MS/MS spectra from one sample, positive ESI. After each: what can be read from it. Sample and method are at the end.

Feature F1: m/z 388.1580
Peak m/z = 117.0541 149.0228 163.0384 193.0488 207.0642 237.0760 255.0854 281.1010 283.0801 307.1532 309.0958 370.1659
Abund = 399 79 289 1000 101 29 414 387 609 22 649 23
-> C17H26NO9+; most likely C17H22O9 as [M+NH4]+. No structure assigned. Likely class: Benzene and substituted derivatives. Retention 9.3 min.
Fragment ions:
- 117.0541 C5H9O3+
- 149.0228 C8H5O3+
- 163.0384 C9H7O3+
- 193.0488 C10H9O4+ loss of C7H17NO5
- 207.0642 C11H11O4+ loss of C6H15NO5
- 255.0854 C12H15O6+ loss of C5H11NO3
- 281.1010 C14H17O6+ loss of C3H9NO3
- 283.0801 C13H15O7+ loss of C4H11NO2
- 309.0958 C15H17O7+ loss of C2H9NO2

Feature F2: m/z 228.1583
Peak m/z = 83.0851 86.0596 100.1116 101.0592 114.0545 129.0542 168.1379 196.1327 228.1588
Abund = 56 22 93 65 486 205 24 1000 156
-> C12H22NO3+; most likely C12H21NO3 as [M+H]+. No structure assigned. Likely class: Fatty Acyls. Retention 8.9 min.
Ranked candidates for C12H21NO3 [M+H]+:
- COC(=O)CCCC(=O)NC1CCCCC1 (in silico), p=16%
- not listed, p=84%
Fragment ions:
- 83.0851 C6H11+ loss of C6H11NO3
- 100.1116 C6H14N+ loss of C6H8O3
- 101.0592 C5H9O2+ loss of C7H13NO
- 114.0545 C5H8NO2+ loss of C7H14O
- 129.0542 C6H9O3+ loss of C6H13N
- 196.1327 C11H18NO2+ loss of CH4O
- 228.1588 C12H22NO3+ (precursor)

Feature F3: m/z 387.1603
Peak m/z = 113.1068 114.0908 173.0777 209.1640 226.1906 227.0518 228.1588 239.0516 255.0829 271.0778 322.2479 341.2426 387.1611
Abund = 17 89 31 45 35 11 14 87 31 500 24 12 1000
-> Composition C16H28NaO9+; not identified further. Another ion of the same compound would help confirm this. Retention 8.3 min.
Fragment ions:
- 173.0777 C6H14NaO4+
- 239.0516 C9H12NaO6+ loss of C7H16O3
- 255.0829 C10H16NaO6+ loss of C6H12O3
- 271.0778 C10H16NaO7+ loss of C6H12O2
- 387.1611 C16H28NaO9+ (precursor)

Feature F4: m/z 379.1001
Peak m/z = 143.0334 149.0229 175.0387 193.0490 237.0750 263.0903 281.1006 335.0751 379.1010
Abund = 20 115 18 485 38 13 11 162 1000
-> Tentative composition C18H19O9+. Retention 9.4 min.
Fragment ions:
- 143.0334 C6H7O4+
- 149.0229 C8H5O3+
- 193.0490 C10H9O4+ loss of C8H10O5
- 237.0750 C12H13O5+ loss of C6H6O4
- 335.0751 C16H15O8+ loss of C2H4O
- 379.1010 C18H19O9+ (precursor)

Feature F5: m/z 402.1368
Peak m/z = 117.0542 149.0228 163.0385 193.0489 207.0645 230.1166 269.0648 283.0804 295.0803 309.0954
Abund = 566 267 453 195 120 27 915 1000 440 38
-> C17H24NO10+; most likely C17H20O10 as [M+NH4]+. No structure assigned. Retention 9.6 min.
Fragment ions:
- 117.0542 C5H9O3+
- 149.0228 C8H5O3+
- 163.0385 C9H7O3+
- 193.0489 C10H9O4+
- 207.0645 C11H11O4+ loss of C6H13NO6
- 269.0648 C12H13O7+ loss of C5H11NO3
- 283.0804 C13H15O7+ loss of C4H9NO3
- 295.0803 C14H15O7+ loss of C3H9NO3

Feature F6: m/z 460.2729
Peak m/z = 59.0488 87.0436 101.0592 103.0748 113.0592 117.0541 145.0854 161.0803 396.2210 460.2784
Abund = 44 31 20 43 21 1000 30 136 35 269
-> C19H42NO11+; most likely C19H38O11 as [M+NH4]+. No structure assigned. Likely class: Carboxylic acids and derivatives. Retention 7.9 min.
Ranked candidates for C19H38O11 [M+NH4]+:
- COC(=O)COCCOCCOCCOCCOCCOCCOCCOCCO, p=17%
- O=C(O)CCOCCOCCOCCOCCOCCOCCOCCOCCO, p=6%
- not listed, p=77%
Fragment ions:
- 59.0488 C3H7O+
- 103.0748 C5H11O2+
- 117.0541 C5H9O3+
- 161.0803 C7H13O4+
- 460.2784 C19H42NO11+ (precursor)

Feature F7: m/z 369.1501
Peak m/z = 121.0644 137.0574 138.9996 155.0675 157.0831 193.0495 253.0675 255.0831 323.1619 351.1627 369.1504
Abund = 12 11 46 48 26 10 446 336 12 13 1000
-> C16H26NaO8+; most likely C16H26O8 as [M+Na]+. No structure assigned. Retention 8.2 min.
Fragment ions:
- 138.9996 C4H4NaO4+
- 155.0675 C6H12NaO3+
- 157.0831 C6H14NaO3+
- 253.0675 C10H14NaO6+ loss of C6H12O2
- 255.0831 C10H16NaO6+ loss of C6H10O2
- 369.1504 C16H26NaO8+ (precursor)

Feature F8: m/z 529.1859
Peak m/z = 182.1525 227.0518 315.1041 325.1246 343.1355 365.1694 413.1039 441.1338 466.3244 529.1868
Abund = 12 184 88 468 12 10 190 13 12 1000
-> C22H34NaO13+; most likely C22H34O13 as [M+Na]+. No structure assigned. Likely class: Carboxylic acids and derivatives. Retention 8.5 min.
Fragment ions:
- 227.0518 C8H12NaO6+
- 315.1041 C12H20NaO8+
- 325.1246 C14H22NaO7+
- 413.1039 C16H22NaO11+ loss of C6H12O2
- 529.1868 C22H34NaO13+ (precursor)

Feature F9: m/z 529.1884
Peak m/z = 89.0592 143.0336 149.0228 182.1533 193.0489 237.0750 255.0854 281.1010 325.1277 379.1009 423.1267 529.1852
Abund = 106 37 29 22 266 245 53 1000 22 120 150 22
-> Tentative composition C24H33O13+. Retention 9.6 min.
Fragment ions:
- 89.0592 C4H9O2+
- 193.0489 C10H9O4+
- 237.0750 C12H13O5+
- 255.0854 C12H15O6+
- 281.1010 C14H17O6+
- 379.1009 C18H19O9+ loss of C6H14O4
- 423.1267 C20H23O10+ loss of C4H10O3
- 529.1852 C24H33O13+ (precursor)

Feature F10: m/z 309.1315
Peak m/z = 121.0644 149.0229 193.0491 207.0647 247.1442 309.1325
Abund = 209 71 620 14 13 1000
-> Composition C16H21O6+; not identified further. Retention 9.1 min.
Fragment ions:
- 121.0644 C8H9O+ loss of C8H12O5
- 149.0229 C8H5O3+ loss of C8H16O3
- 193.0491 C10H9O4+ loss of C6H12O2
- 309.1325 C16H21O6+ (precursor)

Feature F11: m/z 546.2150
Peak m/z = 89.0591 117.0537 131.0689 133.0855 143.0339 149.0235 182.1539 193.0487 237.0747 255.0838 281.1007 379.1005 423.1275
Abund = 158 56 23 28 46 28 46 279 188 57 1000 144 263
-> C24H36NO13+; most likely C24H32O13 as [M+NH4]+. No structure assigned. Retention 9.5 min.
Fragment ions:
- 89.0591 C4H9O2+
- 117.0537 C5H9O3+
- 143.0339 C6H7O4+
- 182.1539 C11H20NO+
- 193.0487 C10H9O4+
- 237.0747 C12H13O5+
- 281.1007 C14H17O6+

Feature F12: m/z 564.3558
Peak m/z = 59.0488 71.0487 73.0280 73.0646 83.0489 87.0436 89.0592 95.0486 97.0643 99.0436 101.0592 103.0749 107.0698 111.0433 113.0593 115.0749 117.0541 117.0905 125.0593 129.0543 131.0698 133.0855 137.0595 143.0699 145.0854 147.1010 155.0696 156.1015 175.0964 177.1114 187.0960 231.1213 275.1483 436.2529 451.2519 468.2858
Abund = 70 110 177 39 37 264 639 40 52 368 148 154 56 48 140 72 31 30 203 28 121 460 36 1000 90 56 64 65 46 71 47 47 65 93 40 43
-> C24H54NO13+; most likely C24H50O13 as [M+NH4]+. No structure assigned. Likely class: Organooxygen compounds. Retention 9.0 min.
Ranked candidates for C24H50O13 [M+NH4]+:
- dodecaethylene glycol, OCCOCCOCCOCCOCCOCCOCCOCCOCCOCCOCCOCCO, p=20%
- not listed, p=80%
Fragment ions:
- 59.0488 C3H7O+
- 71.0487 C4H7O+
- 73.0280 C3H5O2+
- 87.0436 C4H7O2+
- 89.0592 C4H9O2+
- 95.0486 C6H7O+
- 97.0643 C6H9O+
- 99.0436 C5H7O2+
- 101.0592 C5H9O2+
- 103.0749 C5H11O2+
- 107.0698 C4H11O3+
- 111.0433 C6H7O2+
- 113.0593 C6H9O2+
- 115.0749 C6H11O2+
- 125.0593 C7H9O2+
- 131.0698 C6H11O3+
- 133.0855 C6H13O3+
- 143.0699 C7H11O3+
- 145.0854 C7H13O3+
- 147.1010 C7H15O3+
- 155.0696 C8H11O3+
- 156.1015 C8H14NO2+
- 175.0964 C8H15O4+
- 177.1114 C8H17O4+
- 187.0960 C9H15O4+
- 231.1213 C11H19O5+
- 275.1483 C13H23O6+

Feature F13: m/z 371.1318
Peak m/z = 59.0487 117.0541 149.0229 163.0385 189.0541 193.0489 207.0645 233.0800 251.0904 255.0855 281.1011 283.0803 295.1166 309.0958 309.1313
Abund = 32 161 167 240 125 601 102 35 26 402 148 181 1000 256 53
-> C17H23O9+; most likely C17H22O9 as [M+H]+. No structure assigned. Likely class: Benzene and substituted derivatives. Retention 9.3 min.
Fragment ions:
- 117.0541 C5H9O3+
- 149.0229 C8H5O3+
- 163.0385 C9H7O3+
- 189.0541 C11H9O3+ loss of C6H14O6
- 193.0489 C10H9O4+ loss of C7H14O5
- 207.0645 C11H11O4+ loss of C6H12O5
- 255.0855 C12H15O6+ loss of C5H8O3
- 281.1011 C14H17O6+ loss of C3H6O3
- 283.0803 C13H15O7+ loss of C4H8O2
- 295.1166 C15H19O6+ loss of C2H4O3
- 309.0958 C15H17O7+ loss of C2H6O2
- 309.1313 C16H21O6+ loss of CH2O3

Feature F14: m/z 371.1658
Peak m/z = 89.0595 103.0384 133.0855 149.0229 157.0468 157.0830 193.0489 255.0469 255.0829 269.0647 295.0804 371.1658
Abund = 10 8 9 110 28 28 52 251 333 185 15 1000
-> C16H28NaO8+; most likely C16H28O8 as [M+Na]+. No structure assigned. Retention 7.7 min.
Ranked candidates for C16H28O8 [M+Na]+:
- bis[2-(2-ethoxyethoxy)ethyl] (E)-but-2-enedioate, CCOCCOCCOC(=O)C=CC(=O)OCCOCCOCC, p=11%
- bis(2,2-diethoxyethyl) (Z)-but-2-enedioate, CCOC(COC(=O)C=CC(=O)OCC(OCC)OCC)OCC, p=8%
- CCC(CO)(CO)COC(=O)C=CC(=O)OCC(CC)(CO)CO (in silico), p=6%
- bis[3-(3-hydroxypropoxy)propyl] (E)-but-2-enedioate, O=C(C=CC(=O)OCCCOCCCO)OCCCOCCCO, p=5%
- bis(1,3-dimethoxy-2-methylpropan-2-yl) (Z)-but-2-enedioate, COCC(C)(COC)OC(=O)C=CC(=O)OC(C)(COC)COC, p=3%
- not listed, p=67%
Fragment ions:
- 149.0229 C8H5O3+
- 157.0468 C5H10NaO4+
- 157.0830 C6H14NaO3+
- 193.0489 C10H9O4+ loss of C6H19NaO4
- 255.0469 C9H12NaO7+ loss of C7H16O
- 255.0829 C10H16NaO6+ loss of C6H12O2
- 371.1658 C16H28NaO8+ (precursor)

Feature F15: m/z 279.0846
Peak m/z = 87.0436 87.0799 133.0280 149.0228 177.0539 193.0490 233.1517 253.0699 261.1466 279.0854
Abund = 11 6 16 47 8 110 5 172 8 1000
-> Tentative composition C14H15O6+. Retention 9.9 min.
Fragment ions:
- 87.0436 C4H7O2+ loss of C10H8O4
- 133.0280 C8H5O2+ loss of C6H10O4
- 149.0228 C8H5O3+ loss of C6H10O3
- 177.0539 C10H9O3+ loss of C4H6O3
- 193.0490 C10H9O4+ loss of C4H6O2
- 253.0699 C12H13O6+ loss of C2H2
- 279.0854 C14H15O6+ (precursor)

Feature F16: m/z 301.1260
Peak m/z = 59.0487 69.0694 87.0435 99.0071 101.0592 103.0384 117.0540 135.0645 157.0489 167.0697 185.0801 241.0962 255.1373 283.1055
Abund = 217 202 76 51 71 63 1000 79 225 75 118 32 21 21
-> Composition C14H21O7+; not identified further. Retention 8.3 min.
Fragment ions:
- 59.0487 C3H7O+
- 69.0694 C5H9+
- 87.0435 C4H7O2+
- 99.0071 C4H3O3+
- 101.0592 C5H9O2+
- 103.0384 C4H7O3+ loss of C10H14O4
- 117.0540 C5H9O3+ loss of C9H12O4
- 135.0645 C5H11O4+ loss of C9H10O3
- 157.0489 C7H9O4+ loss of C7H12O3
- 167.0697 C9H11O3+ loss of C5H10O4
- 185.0801 C9H13O4+ loss of C5H8O3

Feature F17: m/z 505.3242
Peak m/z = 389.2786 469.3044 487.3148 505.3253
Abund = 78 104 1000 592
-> C28H45N2O6+; most likely C28H44N2O6 as [M+H]+. No structure assigned. Retention 9.9 min.
Fragment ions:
- 389.2786 C23H37N2O3+ loss of C5H8O3
- 469.3044 C28H41N2O4+ loss of 2 H2O
- 487.3148 C28H43N2O5+ loss of H2O
- 505.3253 C28H45N2O6+ (precursor)

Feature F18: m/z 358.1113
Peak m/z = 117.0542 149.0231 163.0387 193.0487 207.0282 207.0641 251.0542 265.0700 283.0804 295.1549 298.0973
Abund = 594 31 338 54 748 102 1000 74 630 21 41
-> Composition C15H20NO9+; not identified further. Likely class: Benzene and substituted derivatives. Retention 9.4 min.
Fragment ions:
- 117.0542 C5H9O3+
- 163.0387 C9H7O3+ loss of C6H13NO6
- 193.0487 C10H9O4+ loss of C5H11NO5
- 207.0282 C10H7O5+ loss of C5H13NO4
- 207.0641 C11H11O4+ loss of C4H9NO5
- 251.0542 C12H11O6+ loss of C3H9NO3
- 265.0700 C13H13O6+ loss of C2H7NO3
- 283.0804 C13H15O7+ loss of C2H5NO2

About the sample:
Source given for the study: environmental samples
Instrument: LTQ Orbitrap Elite
Run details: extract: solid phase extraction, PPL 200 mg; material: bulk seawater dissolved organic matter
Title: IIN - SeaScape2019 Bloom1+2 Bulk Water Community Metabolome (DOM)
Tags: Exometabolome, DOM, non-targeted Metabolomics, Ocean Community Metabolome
